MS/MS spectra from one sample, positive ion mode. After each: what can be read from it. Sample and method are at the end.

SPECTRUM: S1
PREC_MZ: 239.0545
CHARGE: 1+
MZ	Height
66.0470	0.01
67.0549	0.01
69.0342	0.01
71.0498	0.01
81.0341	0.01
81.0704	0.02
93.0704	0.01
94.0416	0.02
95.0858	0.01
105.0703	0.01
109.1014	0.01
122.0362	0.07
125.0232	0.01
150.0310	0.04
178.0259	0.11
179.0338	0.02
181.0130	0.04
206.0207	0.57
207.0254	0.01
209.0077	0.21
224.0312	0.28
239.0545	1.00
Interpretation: Ion C11H11O6+, likely [M+H]+ of C11H10O6; structure open. Likely class: Coumarins and derivatives. Energy setting: 27.5.
Fragment ions: 239.0545 = C11H11O6+ (precursor); 224.0312 = C10H8O6+•; 209.0077 = C9H5O6+; 206.0207 = C10H6O5+•; 181.0130 = C8H5O5+; 178.0259 = C9H6O4+•; 122.0362 = C7H6O2+•
Structure candidates for C11H10O6 [M+H]+, most likely first: 0.14 5,7-dihydroxy-6,8-dimethoxychromen-2-one, COc1c(O)c(OC)c2oc(=O)ccc2c1O (in silico); 0.06 7,8-dihydroxy-5,6-dimethoxychromen-2-one, COc1c(O)c(O)c2oc(=O)ccc2c1OC; 0.05 6,8-Dihydroxy-5,7-dimethoxycoumarin, COc1c(O)c(OC)c2ccc(=O)oc2c1O; 0.75 none of these

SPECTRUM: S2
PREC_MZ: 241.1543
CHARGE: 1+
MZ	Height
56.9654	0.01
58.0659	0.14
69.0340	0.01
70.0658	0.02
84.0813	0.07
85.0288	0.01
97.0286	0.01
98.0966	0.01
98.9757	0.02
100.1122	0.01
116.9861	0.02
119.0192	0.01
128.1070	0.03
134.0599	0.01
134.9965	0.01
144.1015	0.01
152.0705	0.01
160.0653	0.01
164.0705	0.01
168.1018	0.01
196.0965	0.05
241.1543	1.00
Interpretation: Ion formula C12H21N2O3+; adduct and structure open. Likely class: Carboxylic acids and derivatives. Energy setting: 27.5.
Fragment ions: 241.1543 = C12H21N2O3+ (precursor); 196.0965 = C10H14NO3+; 168.1018 = C9H14NO2+; 164.0705 = C9H10NO2+; 152.0705 = C8H10NO2+; 144.1015 = C7H14NO2+; 128.1070 = C7H14NO+; 98.0966 = C6H12N+; 85.0288 = C4H5O2+; 84.0813 = C5H10N+; 70.0658 = C4H8N+; 69.0340 = C4H5O+; 58.0659 = C3H8N+
Structure candidates, most likely first: 0.30 N,N-dimethyl-prolyl-proline, C[N+]1(C)CCCC1C(=O)N1CCCC1C(=O)O as [M]+; 0.03 CN(C)CCC=CC(=O)N1CCCC1C(=O)O as [M+H]+ (in silico); 0.67 none of these

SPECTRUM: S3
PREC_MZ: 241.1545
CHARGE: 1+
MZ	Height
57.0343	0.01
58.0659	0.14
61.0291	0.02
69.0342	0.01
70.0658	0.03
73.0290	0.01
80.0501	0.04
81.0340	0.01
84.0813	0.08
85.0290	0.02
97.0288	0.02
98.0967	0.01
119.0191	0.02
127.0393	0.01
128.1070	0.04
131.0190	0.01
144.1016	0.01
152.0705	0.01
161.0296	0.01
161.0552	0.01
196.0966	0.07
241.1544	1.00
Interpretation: Ion formula C12H21N2O3+; adduct and structure open. Likely class: Carboxylic acids and derivatives. Energy setting: 27.5.
Fragment ions: 241.1544 = C12H21N2O3+ (precursor); 196.0966 = C10H14NO3+; 152.0705 = C8H10NO2+; 144.1016 = C7H14NO2+; 128.1070 = C7H14NO+; 127.0393 = C6H7O3+; 98.0967 = C6H12N+; 97.0288 = C5H5O2+; 85.0290 = C4H5O2+; 84.0813 = C5H10N+; 81.0340 = C5H5O+; 80.0501 = C5H6N+; 73.0290 = C3H5O2+; 70.0658 = C4H8N+; 69.0342 = C4H5O+; 61.0291 = C2H5O2+; 58.0659 = C3H8N+; 57.0343 = C3H5O+
Structure candidates, most likely first: 0.30 N,N-dimethyl-prolyl-proline, C[N+]1(C)CCCC1C(=O)N1CCCC1C(=O)O as [M]+; 0.03 CN(C)CCC=CC(=O)N1CCCC1C(=O)O as [M+H]+ (in silico); 0.67 none of these

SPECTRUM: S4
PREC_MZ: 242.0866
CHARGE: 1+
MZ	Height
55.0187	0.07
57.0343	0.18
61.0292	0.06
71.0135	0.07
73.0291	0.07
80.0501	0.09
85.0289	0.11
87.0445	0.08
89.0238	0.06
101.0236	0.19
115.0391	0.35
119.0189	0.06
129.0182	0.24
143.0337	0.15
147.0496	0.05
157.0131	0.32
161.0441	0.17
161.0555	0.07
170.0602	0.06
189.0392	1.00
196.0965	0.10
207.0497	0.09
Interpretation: Ion C7H16NO8+, likely [M+NH4]+ of C7H12O8; structure open. Energy setting: 27.5.
Fragment ions: 207.0497 = C7H11O7+; 189.0392 = C7H9O6+; 161.0441 = C6H9O5+; 157.0131 = C6H5O5+; 143.0337 = C6H7O4+; 129.0182 = C5H5O4+; 115.0391 = C5H7O3+; 101.0236 = C4H5O3+; 89.0238 = C3H5O3+; 87.0445 = C4H7O2+; 85.0289 = C4H5O2+; 73.0291 = C3H5O2+; 71.0135 = C3H3O2+; 61.0292 = C2H5O2+; 57.0343 = C3H5O+; 55.0187 = C3H3O+

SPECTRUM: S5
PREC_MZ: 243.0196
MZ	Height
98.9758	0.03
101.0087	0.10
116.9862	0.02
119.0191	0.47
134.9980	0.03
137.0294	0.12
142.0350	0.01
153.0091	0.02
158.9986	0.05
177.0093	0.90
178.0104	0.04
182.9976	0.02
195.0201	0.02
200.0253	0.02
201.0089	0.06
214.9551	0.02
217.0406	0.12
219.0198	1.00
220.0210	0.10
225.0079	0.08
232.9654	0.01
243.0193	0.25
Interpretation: Not annotated. Energy setting: 27.5.

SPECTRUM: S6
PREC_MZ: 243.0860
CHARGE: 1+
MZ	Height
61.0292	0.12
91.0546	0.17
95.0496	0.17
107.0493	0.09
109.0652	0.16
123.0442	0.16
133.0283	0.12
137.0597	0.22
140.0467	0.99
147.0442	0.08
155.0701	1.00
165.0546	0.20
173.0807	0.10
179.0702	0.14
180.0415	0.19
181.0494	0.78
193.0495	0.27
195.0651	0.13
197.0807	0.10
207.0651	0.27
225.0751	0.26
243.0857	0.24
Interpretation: Ion C11H15O6+, likely [M+H]+ of C11H14O6; structure open. Likely class: Organooxygen compounds. Energy setting: 27.5.
Fragment ions: 243.0857 = C11H15O6+ (precursor); 225.0751 = C11H13O5+; 207.0651 = C11H11O4+; 197.0807 = C10H13O4+; 195.0651 = C10H11O4+; 193.0495 = C10H9O4+; 181.0494 = C9H9O4+; 180.0415 = C9H8O4+•; 179.0702 = C10H11O3+; 173.0807 = C8H13O4+; 165.0546 = C9H9O3+; 155.0701 = C8H11O3+; 147.0442 = C9H7O2+; 140.0467 = C7H8O3+•; 137.0597 = C8H9O2+; 133.0283 = C8H5O2+; 123.0442 = C7H7O2+; 109.0652 = C7H9O+; 107.0493 = C7H7O+; 95.0496 = C6H7O+; 91.0546 = C7H7+; 61.0292 = C2H5O2+
Structure candidates for C11H14O6 [M+H]+, most likely first: 0.48 2,3-dihydroxy-1-(4-hydroxy-3,5-dimethoxyphenyl)propan-1-one, COc1cc(C(=O)C(O)CO)cc(OC)c1O; 0.04 methyl 2-hydroxy-2-(4-hydroxy-3,5-dimethoxyphenyl)acetate, COC(=O)C(O)c1cc(OC)c(O)c(OC)c1; 0.48 none of these

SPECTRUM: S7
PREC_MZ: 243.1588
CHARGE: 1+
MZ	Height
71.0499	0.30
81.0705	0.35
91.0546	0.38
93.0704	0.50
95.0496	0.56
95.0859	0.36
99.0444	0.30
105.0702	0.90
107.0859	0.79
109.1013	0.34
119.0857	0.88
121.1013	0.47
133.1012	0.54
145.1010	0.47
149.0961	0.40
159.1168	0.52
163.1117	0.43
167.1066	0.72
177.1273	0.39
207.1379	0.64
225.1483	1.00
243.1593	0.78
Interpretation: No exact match. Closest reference: FA 18:2;O3 ([M+H-H2O]+ 311.2217), shifted by -68.0626 (-C5H8). That gives C13H23O4+. The scaffold is a hypothesis. Energy setting: 27.5.
Fragment ions: 243.1593 = C13H23O4+ (precursor); 225.1483 = C13H21O3+; 207.1379 = C13H19O2+; 177.1273 = C12H17O+; 167.1066 = C10H15O2+; 163.1117 = C11H15O+; 159.1168 = C12H15+; 149.0961 = C10H13O+; 145.1010 = C11H13+; 133.1012 = C10H13+; 121.1013 = C9H13+; 119.0857 = C9H11+; 109.1013 = C8H13+; 107.0859 = C8H11+; 105.0702 = C8H9+; 95.0859 = C7H11+; 95.0496 = C6H7O+; 93.0704 = C7H9+; 91.0546 = C7H7+; 81.0705 = C6H9+

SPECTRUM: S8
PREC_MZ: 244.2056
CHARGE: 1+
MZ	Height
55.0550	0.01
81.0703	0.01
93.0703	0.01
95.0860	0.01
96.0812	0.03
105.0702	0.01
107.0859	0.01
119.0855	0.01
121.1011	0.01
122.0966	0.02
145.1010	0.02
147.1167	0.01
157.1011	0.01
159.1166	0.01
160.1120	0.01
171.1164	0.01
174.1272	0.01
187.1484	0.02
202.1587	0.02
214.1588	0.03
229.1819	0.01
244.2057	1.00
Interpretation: Ion formula C17H26N+; adduct and structure open. Energy setting: 27.5.
Fragment ions: 244.2057 = C17H26N+ (precursor); 229.1819 = C16H23N+•; 214.1588 = C15H20N+; 202.1587 = C14H20N+; 187.1484 = C14H19+; 174.1272 = C12H16N+; 171.1164 = C13H15+; 160.1120 = C11H14N+; 159.1166 = C12H15+; 157.1011 = C12H13+; 147.1167 = C11H15+; 145.1010 = C11H13+; 122.0966 = C8H12N+; 121.1011 = C9H13+; 119.0855 = C9H11+; 107.0859 = C8H11+; 105.0702 = C8H9+; 96.0812 = C6H10N+; 95.0860 = C7H11+; 93.0703 = C7H9+; 81.0703 = C6H9+; 55.0550 = C4H7+

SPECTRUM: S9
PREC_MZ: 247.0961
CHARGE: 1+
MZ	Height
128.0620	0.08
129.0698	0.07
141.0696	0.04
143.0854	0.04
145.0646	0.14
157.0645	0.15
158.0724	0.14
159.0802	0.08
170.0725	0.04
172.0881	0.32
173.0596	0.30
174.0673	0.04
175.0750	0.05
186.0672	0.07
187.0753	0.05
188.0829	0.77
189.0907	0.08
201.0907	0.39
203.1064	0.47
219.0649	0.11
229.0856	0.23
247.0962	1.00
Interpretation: Ion formula C14H15O4+; adduct and structure open. Energy setting: 27.5.
Fragment ions: 247.0962 = C14H15O4+ (precursor); 229.0856 = C14H13O3+; 219.0649 = C12H11O4+; 203.1064 = C13H15O2+; 201.0907 = C13H13O2+; 189.0907 = C12H13O2+; 188.0829 = C12H12O2+•; 187.0753 = C12H11O2+; 175.0750 = C11H11O2+; 173.0596 = C11H9O2+; 172.0881 = C12H12O+•; 159.0802 = C11H11O+; 158.0724 = C11H10O+•; 157.0645 = C11H9O+; 145.0646 = C10H9O+; 143.0854 = C11H11+; 141.0696 = C11H9+; 129.0698 = C10H9+; 128.0620 = C10H8+•
Structure candidates for C14H14O4 [M+H]+, most likely first: 0.10 3-[2-(3,4-dimethoxyphenyl)ethenyl]-2H-furan-5-one, COc1ccc(C=CC2=CC(=O)OC2)cc1OC; 0.90 none of these

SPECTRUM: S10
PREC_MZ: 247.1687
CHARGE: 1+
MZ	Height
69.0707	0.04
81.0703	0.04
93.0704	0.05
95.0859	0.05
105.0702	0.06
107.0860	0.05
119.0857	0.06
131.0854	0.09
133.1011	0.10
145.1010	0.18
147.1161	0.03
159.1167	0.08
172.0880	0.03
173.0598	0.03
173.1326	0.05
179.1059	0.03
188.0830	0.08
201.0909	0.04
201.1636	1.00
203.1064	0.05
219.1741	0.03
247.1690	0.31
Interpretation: Ion C16H23O2+, likely [M+H]+ of C16H22O2; structure open. Energy setting: 27.5.
Fragment ions: 247.1690 = C16H23O2+ (precursor); 203.1064 = C13H15O2+; 201.1636 = C15H21+; 173.1326 = C13H17+; 159.1167 = C12H15+; 145.1010 = C11H13+; 133.1011 = C10H13+; 131.0854 = C10H11+; 119.0857 = C9H11+; 107.0860 = C8H11+; 105.0702 = C8H9+; 95.0859 = C7H11+; 93.0704 = C7H9+

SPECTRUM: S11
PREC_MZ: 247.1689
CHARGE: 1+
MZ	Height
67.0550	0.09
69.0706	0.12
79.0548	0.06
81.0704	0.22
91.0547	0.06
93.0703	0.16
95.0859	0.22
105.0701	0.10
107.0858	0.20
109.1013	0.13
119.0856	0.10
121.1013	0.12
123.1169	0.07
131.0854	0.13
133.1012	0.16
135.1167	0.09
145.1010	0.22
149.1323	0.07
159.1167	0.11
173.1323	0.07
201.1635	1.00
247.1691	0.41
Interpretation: Ion formula C16H23O2+; adduct and structure open. Energy setting: 27.5.
Fragment ions: 247.1691 = C16H23O2+ (precursor); 201.1635 = C15H21+; 173.1323 = C13H17+; 159.1167 = C12H15+; 149.1323 = C11H17+; 145.1010 = C11H13+; 135.1167 = C10H15+; 133.1012 = C10H13+; 131.0854 = C10H11+; 123.1169 = C9H15+; 121.1013 = C9H13+; 119.0856 = C9H11+; 109.1013 = C8H13+; 107.0858 = C8H11+; 105.0701 = C8H9+; 95.0859 = C7H11+; 93.0703 = C7H9+; 91.0547 = C7H7+; 81.0704 = C6H9+; 79.0548 = C6H7+; 69.0706 = C5H9+; 67.0550 = C5H7+

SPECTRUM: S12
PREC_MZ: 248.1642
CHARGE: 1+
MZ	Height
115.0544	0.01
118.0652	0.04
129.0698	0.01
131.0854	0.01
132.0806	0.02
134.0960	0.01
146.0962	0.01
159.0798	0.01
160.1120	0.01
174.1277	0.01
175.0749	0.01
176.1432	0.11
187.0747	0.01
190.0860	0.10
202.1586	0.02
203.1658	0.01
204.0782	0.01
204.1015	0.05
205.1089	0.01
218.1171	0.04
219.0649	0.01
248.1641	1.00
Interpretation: Ion C15H22NO2+, likely [M+H]+ of C15H21NO2; structure open. Energy setting: 27.5.
Fragment ions: 248.1641 = C15H22NO2+ (precursor); 218.1171 = C13H16NO2+; 205.1089 = C12H15NO2+•; 204.1015 = C12H14NO2+; 202.1586 = C14H20N+; 190.0860 = C11H12NO2+; 176.1432 = C12H18N+; 175.0749 = C11H11O2+; 174.1277 = C12H16N+; 160.1120 = C11H14N+; 159.0798 = C11H11O+; 146.0962 = C10H12N+; 134.0960 = C9H12N+; 132.0806 = C9H10N+; 131.0854 = C10H11+; 129.0698 = C10H9+; 118.0652 = C8H8N+; 115.0544 = C9H7+

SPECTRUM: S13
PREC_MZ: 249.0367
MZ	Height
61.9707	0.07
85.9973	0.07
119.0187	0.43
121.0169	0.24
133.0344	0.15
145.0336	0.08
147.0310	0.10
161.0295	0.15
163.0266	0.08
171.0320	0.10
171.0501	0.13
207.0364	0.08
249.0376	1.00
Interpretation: No confident match or formula. Energy setting: 27.5.

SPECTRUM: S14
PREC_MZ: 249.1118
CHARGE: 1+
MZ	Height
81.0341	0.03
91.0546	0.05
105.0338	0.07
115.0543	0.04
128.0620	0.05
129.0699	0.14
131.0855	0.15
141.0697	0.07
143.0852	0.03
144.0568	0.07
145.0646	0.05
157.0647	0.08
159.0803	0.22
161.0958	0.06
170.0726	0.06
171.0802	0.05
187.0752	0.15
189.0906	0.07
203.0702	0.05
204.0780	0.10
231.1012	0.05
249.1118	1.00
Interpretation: Ion formula C14H17O4+; adduct and structure open. Energy setting: 27.5.
Fragment ions: 249.1118 = C14H17O4+ (precursor); 231.1012 = C14H15O3+; 204.0780 = C12H12O3+•; 203.0702 = C12H11O3+; 189.0906 = C12H13O2+; 187.0752 = C12H11O2+; 171.0802 = C12H11O+; 170.0726 = C12H10O+•; 161.0958 = C11H13O+; 159.0803 = C11H11O+; 157.0647 = C11H9O+; 145.0646 = C10H9O+; 144.0568 = C10H8O+•; 143.0852 = C11H11+; 141.0697 = C11H9+; 131.0855 = C10H11+; 129.0699 = C10H9+; 128.0620 = C10H8+•; 115.0543 = C9H7+; 105.0338 = C7H5O+; 91.0546 = C7H7+; 81.0341 = C5H5O+

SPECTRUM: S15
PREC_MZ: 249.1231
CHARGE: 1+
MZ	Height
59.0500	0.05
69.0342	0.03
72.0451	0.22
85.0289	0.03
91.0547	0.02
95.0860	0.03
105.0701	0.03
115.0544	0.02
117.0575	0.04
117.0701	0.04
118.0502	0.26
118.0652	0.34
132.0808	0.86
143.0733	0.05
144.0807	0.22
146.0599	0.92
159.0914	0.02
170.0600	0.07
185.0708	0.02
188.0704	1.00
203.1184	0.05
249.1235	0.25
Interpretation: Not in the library, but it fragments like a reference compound (CC(NC(Cc1c[nH]c2ccccc12)C(=O)O)C(O)O) offset by -30.0106 = -CH2O. Ion C13H17N2O3+, neutral C13H16N2O3. The formula is firmer than the structure. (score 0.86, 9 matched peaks). Energy setting: 27.5.
Fragment ions: 249.1235 = C13H17N2O3+ (precursor); 203.1184 = C12H15N2O+; 188.0704 = C11H10NO2+; 170.0600 = C11H8NO+; 146.0599 = C9H8NO+; 144.0807 = C10H10N+; 132.0808 = C9H10N+; 118.0652 = C8H8N+; 118.0502 = C4H8NO3+; 72.0451 = C3H6NO+

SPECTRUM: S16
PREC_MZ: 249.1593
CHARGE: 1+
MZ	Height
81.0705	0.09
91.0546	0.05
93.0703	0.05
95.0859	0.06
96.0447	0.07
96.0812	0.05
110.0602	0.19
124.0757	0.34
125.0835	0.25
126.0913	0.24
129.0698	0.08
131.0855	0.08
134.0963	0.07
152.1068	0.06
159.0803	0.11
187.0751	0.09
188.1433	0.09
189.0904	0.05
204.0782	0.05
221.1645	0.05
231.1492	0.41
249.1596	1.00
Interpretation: Ion formula probably C14H21N2O2+. Energy setting: 27.5.
Fragment ions: 249.1596 = C14H21N2O2+ (precursor); 231.1492 = C14H19N2O+; 221.1645 = C13H21N2O+; 189.0904 = C12H13O2+; 188.1433 = C13H18N+; 159.0803 = C11H11O+; 152.1068 = C9H14NO+; 134.0963 = C9H12N+; 131.0855 = C10H11+; 129.0698 = C10H9+; 126.0913 = C7H12NO+; 124.0757 = C7H10NO+; 110.0602 = C6H8NO+; 96.0812 = C6H10N+; 96.0447 = C5H6NO+; 95.0859 = C7H11+; 93.0703 = C7H9+; 91.0546 = C7H7+; 81.0705 = C6H9+

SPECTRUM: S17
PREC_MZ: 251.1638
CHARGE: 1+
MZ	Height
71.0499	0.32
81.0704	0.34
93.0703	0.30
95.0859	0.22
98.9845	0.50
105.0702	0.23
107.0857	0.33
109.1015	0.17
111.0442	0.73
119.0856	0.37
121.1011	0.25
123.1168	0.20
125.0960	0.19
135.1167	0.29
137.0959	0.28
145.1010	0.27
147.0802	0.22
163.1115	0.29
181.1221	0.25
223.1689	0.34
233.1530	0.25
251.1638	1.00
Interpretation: Ion formula C15H23O3+; adduct and structure open. Energy setting: 27.5.
Fragment ions: 251.1638 = C15H23O3+ (precursor); 233.1530 = C15H21O2+; 223.1689 = C14H23O2+; 181.1221 = C11H17O2+; 163.1115 = C11H15O+; 147.0802 = C10H11O+; 145.1010 = C11H13+; 137.0959 = C9H13O+; 135.1167 = C10H15+; 125.0960 = C8H13O+; 123.1168 = C9H15+; 121.1011 = C9H13+; 119.0856 = C9H11+; 111.0442 = C6H7O2+; 109.1015 = C8H13+; 107.0857 = C8H11+; 105.0702 = C8H9+; 95.0859 = C7H11+; 93.0703 = C7H9+; 81.0704 = C6H9+; 71.0499 = C4H7O+

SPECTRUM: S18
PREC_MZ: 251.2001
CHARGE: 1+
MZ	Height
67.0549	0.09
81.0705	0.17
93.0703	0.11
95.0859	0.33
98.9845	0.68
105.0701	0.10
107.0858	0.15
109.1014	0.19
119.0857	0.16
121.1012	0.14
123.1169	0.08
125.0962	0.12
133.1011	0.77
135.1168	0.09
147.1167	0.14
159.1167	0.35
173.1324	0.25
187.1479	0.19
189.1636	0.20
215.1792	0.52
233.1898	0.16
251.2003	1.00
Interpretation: Ion formula C16H27O2+; adduct and structure open. Energy setting: 27.5.
Fragment ions: 251.2003 = C16H27O2+ (precursor); 233.1898 = C16H25O+; 215.1792 = C16H23+; 189.1636 = C14H21+; 187.1479 = C14H19+; 173.1324 = C13H17+; 147.1167 = C11H15+; 135.1168 = C10H15+; 133.1011 = C10H13+; 125.0962 = C8H13O+; 123.1169 = C9H15+; 121.1012 = C9H13+; 119.0857 = C9H11+; 109.1014 = C8H13+; 107.0858 = C8H11+; 105.0701 = C8H9+; 95.0859 = C7H11+; 93.0703 = C7H9+; 81.0705 = C6H9+; 67.0549 = C5H7+

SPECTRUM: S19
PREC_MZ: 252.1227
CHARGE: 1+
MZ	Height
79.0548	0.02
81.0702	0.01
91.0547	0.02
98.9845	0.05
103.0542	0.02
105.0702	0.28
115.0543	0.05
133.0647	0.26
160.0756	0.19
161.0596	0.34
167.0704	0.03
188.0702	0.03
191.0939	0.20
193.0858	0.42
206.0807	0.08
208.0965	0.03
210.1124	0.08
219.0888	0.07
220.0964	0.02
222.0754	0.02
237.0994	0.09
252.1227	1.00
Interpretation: Ion formula C13H18NO4+; adduct and structure open. Energy setting: 27.5.
Fragment ions: 252.1227 = C13H18NO4+ (precursor); 237.0994 = C12H15NO4+•; 222.0754 = C11H12NO4+; 220.0964 = C12H14NO3+; 219.0888 = C12H13NO3+•; 210.1124 = C11H16NO3+; 208.0965 = C11H14NO3+; 206.0807 = C11H12NO3+; 193.0858 = C11H13O3+; 191.0939 = C11H13NO2+•; 188.0702 = C11H10NO2+; 167.0704 = C9H11O3+; 161.0596 = C10H9O2+; 160.0756 = C10H10NO+; 133.0647 = C9H9O+; 115.0543 = C9H7+; 105.0702 = C8H9+; 103.0542 = C8H7+; 91.0547 = C7H7+; 79.0548 = C6H7+

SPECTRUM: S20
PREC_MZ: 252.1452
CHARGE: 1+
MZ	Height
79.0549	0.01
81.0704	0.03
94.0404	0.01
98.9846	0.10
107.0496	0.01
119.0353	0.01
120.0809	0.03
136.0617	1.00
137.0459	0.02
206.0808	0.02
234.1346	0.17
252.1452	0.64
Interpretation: Ion C11H18N5O2+, likely [M+H]+ of C11H17N5O2; structure open. Likely class: Imidazopyrimidines. Energy setting: 27.5.
Fragment ions: 252.1452 = C11H18N5O2+ (precursor); 234.1346 = C11H16N5O+; 136.0617 = C5H6N5+

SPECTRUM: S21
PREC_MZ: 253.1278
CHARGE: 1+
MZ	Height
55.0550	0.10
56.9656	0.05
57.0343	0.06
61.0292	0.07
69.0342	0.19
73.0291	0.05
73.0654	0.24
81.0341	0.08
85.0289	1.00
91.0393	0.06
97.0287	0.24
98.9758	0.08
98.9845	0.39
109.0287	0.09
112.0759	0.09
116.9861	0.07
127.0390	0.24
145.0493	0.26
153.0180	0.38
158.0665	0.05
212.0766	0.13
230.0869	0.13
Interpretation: Ion C10H21O7+, likely [M+H]+ of C10H20O7; structure open. Energy setting: 27.5.
Fragment ions: 127.0390 = C6H7O3+; 109.0287 = C6H5O2+; 97.0287 = C5H5O2+; 91.0393 = C3H7O3+; 85.0289 = C4H5O2+; 81.0341 = C5H5O+; 73.0654 = C4H9O+; 73.0291 = C3H5O2+; 69.0342 = C4H5O+; 61.0292 = C2H5O2+; 57.0343 = C3H5O+; 55.0550 = C4H7+

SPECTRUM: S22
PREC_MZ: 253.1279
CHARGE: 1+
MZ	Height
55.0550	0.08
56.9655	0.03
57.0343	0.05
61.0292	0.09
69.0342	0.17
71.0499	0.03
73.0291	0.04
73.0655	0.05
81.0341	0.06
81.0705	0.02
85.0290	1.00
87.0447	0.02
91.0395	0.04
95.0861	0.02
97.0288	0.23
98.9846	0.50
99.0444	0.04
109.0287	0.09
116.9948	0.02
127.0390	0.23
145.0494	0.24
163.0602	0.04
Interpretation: Ion C10H21O7+, likely [M+H]+ of C10H20O7; structure open. Energy setting: 27.5.
Fragment ions: 163.0602 = C6H11O5+; 127.0390 = C6H7O3+; 109.0287 = C6H5O2+; 97.0288 = C5H5O2+; 91.0395 = C3H7O3+; 85.0290 = C4H5O2+; 81.0341 = C5H5O+; 73.0655 = C4H9O+; 73.0291 = C3H5O2+; 69.0342 = C4H5O+; 61.0292 = C2H5O2+; 57.0343 = C3H5O+; 55.0550 = C4H7+

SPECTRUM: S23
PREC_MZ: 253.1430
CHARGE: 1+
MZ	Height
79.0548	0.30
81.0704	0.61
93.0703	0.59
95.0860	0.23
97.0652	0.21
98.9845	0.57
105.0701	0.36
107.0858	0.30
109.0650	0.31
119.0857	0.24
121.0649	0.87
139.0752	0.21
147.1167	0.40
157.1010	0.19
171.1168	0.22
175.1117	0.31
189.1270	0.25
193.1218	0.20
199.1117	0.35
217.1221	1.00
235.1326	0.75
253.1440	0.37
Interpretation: Ion formula C14H21O4+; adduct and structure open. Energy setting: 27.5.
Fragment ions: 253.1440 = C14H21O4+ (precursor); 235.1326 = C14H19O3+; 217.1221 = C14H17O2+; 199.1117 = C14H15O+; 193.1218 = C12H17O2+; 189.1270 = C13H17O+; 175.1117 = C12H15O+; 171.1168 = C13H15+; 157.1010 = C12H13+; 147.1167 = C11H15+; 139.0752 = C8H11O2+; 121.0649 = C8H9O+; 119.0857 = C9H11+; 109.0650 = C7H9O+; 107.0858 = C8H11+; 105.0701 = C8H9+; 97.0652 = C6H9O+; 95.0860 = C7H11+; 93.0703 = C7H9+; 81.0704 = C6H9+; 79.0548 = C6H7+

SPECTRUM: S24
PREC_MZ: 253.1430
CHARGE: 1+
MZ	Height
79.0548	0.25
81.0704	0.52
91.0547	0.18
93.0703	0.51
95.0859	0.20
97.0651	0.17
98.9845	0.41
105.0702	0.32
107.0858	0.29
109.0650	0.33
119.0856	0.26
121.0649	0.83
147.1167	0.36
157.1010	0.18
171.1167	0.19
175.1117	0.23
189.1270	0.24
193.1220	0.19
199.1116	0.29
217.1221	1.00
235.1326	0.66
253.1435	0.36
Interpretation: Ion formula C14H21O4+; adduct and structure open. Energy setting: 27.5.
Fragment ions: 253.1435 = C14H21O4+ (precursor); 235.1326 = C14H19O3+; 217.1221 = C14H17O2+; 199.1116 = C14H15O+; 193.1220 = C12H17O2+; 189.1270 = C13H17O+; 175.1117 = C12H15O+; 171.1167 = C13H15+; 157.1010 = C12H13+; 147.1167 = C11H15+; 121.0649 = C8H9O+; 119.0856 = C9H11+; 109.0650 = C7H9O+; 107.0858 = C8H11+; 105.0702 = C8H9+; 97.0651 = C6H9O+; 95.0859 = C7H11+; 93.0703 = C7H9+; 91.0547 = C7H7+; 81.0704 = C6H9+; 79.0548 = C6H7+

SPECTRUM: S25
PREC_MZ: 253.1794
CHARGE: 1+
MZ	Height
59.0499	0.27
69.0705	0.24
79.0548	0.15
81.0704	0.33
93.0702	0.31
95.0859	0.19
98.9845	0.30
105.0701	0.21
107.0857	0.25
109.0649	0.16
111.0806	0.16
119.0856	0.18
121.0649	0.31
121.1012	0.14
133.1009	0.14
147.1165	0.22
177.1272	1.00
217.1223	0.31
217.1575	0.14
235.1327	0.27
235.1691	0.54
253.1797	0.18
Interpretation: Ion C15H25O3+, likely [M+H]+ of C15H24O3; structure open. Energy setting: 27.5.
Fragment ions: 253.1797 = C15H25O3+ (precursor); 235.1691 = C15H23O2+; 177.1272 = C12H17O+; 147.1165 = C11H15+; 133.1009 = C10H13+; 121.1012 = C9H13+; 121.0649 = C8H9O+; 119.0856 = C9H11+; 111.0806 = C7H11O+; 109.0649 = C7H9O+; 107.0857 = C8H11+; 105.0701 = C8H9+; 95.0859 = C7H11+; 93.0702 = C7H9+; 81.0704 = C6H9+; 79.0548 = C6H7+; 69.0705 = C5H9+; 59.0499 = C3H7O+

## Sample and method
Study organism: Quercus aliena var. acutiserrata
Acquired on: Q Exactive
Study: Reference metabolome of Quercus aliena var. acutiserrata, several tissues, redundant spectra removed
